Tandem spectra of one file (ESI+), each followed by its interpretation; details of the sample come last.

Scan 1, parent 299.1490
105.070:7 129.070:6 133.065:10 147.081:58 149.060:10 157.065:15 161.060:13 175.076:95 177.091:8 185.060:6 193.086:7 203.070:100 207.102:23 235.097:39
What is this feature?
Ion C15H23O6+, likely [M+H]+ of C15H22O6; structure open. Retention time: 8.7 min.
Peak assignments: 235.097 C13H15O4+ (C2H8O2 lost) | 207.102 C12H15O3+ (C3H8O3 lost) | 203.070 C12H11O3+ (C3H12O3 lost) | 193.086 C11H13O3+ | 185.060 C12H9O2+ | 177.091 C11H13O2+ | 161.060 C10H9O2+ | 157.065 C11H9O+ | 149.060 C9H9O2+ | 147.081 C10H11O+ | 133.065 C9H9O+ | 129.070 C10H9+ | 105.070 C8H9+

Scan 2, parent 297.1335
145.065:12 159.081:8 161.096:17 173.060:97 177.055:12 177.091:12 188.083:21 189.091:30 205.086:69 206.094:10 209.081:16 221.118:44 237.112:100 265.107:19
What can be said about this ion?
Ion C15H21O6+, likely [M+H]+ of C15H20O6; structure open. Retention time: 8.7 min.
Peak assignments: 265.107 C14H17O5+ (CH4O lost) | 237.112 C13H17O4+ (C2H4O2 lost) | 221.118 C13H17O3+ (C2H4O3 lost) | 209.081 C11H13O4+ (C4H8O2 lost) | 205.086 C12H13O3+ (C3H8O3 lost) | 189.091 C12H13O2+ | 188.083 C12H12O2+• | 177.091 C11H13O2+ | 177.055 C10H9O3+ | 161.096 C11H13O+ | 159.081 C11H11O+ | 145.065 C10H9O+

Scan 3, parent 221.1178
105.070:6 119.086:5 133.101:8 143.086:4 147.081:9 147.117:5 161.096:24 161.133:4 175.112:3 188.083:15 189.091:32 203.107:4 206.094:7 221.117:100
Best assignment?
Ion formula C13H17O3+; adduct and structure open. Possibly an in-source product of scan 2. Retention time: 8.7 min.
Peak assignments: 221.117 precursor | 206.094 C12H14O3+• | 203.107 C13H15O2+ (H2O lost) | 189.091 C12H13O2+ (CH4O lost) | 188.083 C12H12O2+• | 175.112 C12H15O+ (CH2O2 lost) | 161.096 C11H13O+ (C2H4O2 lost) | 147.117 C11H15+ (C2H2O3 lost) | 147.081 C10H11O+ (C3H6O2 lost) | 143.086 C11H11+ (C2H6O3 lost) | 133.101 C10H13+ (C3H4O3 lost) | 119.086 C9H11+ | 105.070 C8H9+

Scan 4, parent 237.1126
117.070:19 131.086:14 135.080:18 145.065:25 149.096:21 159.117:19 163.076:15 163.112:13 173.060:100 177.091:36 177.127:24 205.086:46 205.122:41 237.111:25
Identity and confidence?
Ion formula C13H17O4+; adduct and structure open. Retention time: 8.7 min.
Peak assignments: 237.111 precursor | 205.086 C12H13O3+ (CH4O lost) | 177.091 C11H13O2+ (C2H4O2 lost) | 173.060 C11H9O2+ (C2H8O2 lost) | 163.112 C11H15O+ (C2H2O3 lost) | 163.076 C10H11O2+ (C3H6O2 lost) | 159.117 C12H15+ (CH2O4 lost) | 149.096 C10H13O+ (C3H4O3 lost) | 145.065 C10H9O+ (C3H8O3 lost) | 135.080 C9H11O+ | 131.086 C10H11+ | 117.070 C9H9+

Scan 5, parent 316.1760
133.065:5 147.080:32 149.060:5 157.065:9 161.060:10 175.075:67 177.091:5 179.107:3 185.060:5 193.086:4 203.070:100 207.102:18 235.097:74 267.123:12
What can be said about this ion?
Ion C15H26NO6+, likely [M+NH4]+ of C15H22O6; structure open. Retention time: 8.7 min.
Peak assignments: 267.123 C14H19O5+ (CH7NO lost) | 235.097 C13H15O4+ (C2H11NO2 lost) | 207.102 C12H15O3+ | 203.070 C12H11O3+ | 185.060 C12H9O2+ | 161.060 C10H9O2+ | 157.065 C11H9O+ | 149.060 C9H9O2+ | 147.080 C10H11O+ | 133.065 C9H9O+

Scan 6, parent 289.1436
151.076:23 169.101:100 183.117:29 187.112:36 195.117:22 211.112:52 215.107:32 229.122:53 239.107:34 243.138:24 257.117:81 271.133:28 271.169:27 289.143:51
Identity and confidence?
Ion formula C17H21O4+; adduct and structure open. Retention time: 8.7 min.
Peak assignments: 289.143 precursor | 271.133 C17H19O3+ (H2O lost) | 257.117 C16H17O3+ (CH4O lost) | 243.138 C16H19O2+ (CH2O2 lost) | 239.107 C16H15O2+ (CH6O2 lost) | 229.122 C15H17O2+ (C2H4O2 lost) | 215.107 C14H15O2+ (C3H6O2 lost) | 211.112 C15H15O+ (C2H6O3 lost) | 195.117 C15H15+ (C2H6O4 lost) | 187.112 C13H15O+ | 183.117 C14H15+ | 169.101 C13H13+ | 151.076 C9H11O2+

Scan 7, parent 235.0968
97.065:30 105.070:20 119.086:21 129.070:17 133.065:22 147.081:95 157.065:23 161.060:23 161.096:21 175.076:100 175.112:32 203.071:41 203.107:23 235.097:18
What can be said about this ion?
Ion formula C13H15O4+; adduct and structure open. Co-elutes with scan 1, which gives this ion as a fragment: possibly formed in the source. Retention time: 8.8 min.
Peak assignments: 235.097 precursor | 203.071 C12H11O3+ (CH4O lost) | 175.076 C11H11O2+ (C2H4O2 lost) | 161.096 C11H13O+ (C2H2O3 lost) | 161.060 C10H9O2+ (C3H6O2 lost) | 157.065 C11H9O+ (C2H6O3 lost) | 147.081 C10H11O+ (C3H4O3 lost) | 133.065 C9H9O+ | 129.070 C10H9+ | 119.086 C9H11+ | 105.070 C8H9+ | 97.065 C6H9O+

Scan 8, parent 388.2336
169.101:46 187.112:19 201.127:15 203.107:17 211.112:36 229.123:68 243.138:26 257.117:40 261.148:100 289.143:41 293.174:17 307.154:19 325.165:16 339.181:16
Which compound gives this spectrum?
Ion C19H34NO7+, likely [M+NH4]+ of C19H30O7; structure open. Retention time: 8.8 min.
Peak assignments: 339.181 C18H27O6+ (CH7NO lost) | 325.165 C17H25O6+ (C2H9NO lost) | 307.154 C17H23O5+ (C2H11NO2 lost) | 293.174 C17H25O4+ (C2H9NO3 lost) | 289.143 C17H21O4+ (C2H13NO3 lost) | 261.148 C16H21O3+ | 257.117 C16H17O3+ | 243.138 C16H19O2+ | 211.112 C15H15O+ | 203.107 C13H15O2+ | 201.127 C14H17O+ | 187.112 C13H15O+ | 169.101 C13H13+

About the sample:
Source given for the study: environmental samples
Mass spectrometer: Q Exactive
Preparation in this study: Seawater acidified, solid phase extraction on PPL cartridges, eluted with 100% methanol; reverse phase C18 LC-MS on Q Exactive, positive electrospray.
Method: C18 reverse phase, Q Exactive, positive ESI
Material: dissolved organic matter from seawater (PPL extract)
Extract: solid phase extraction (PPL), methanol
Project: Lab ETNP 2017 and 2018
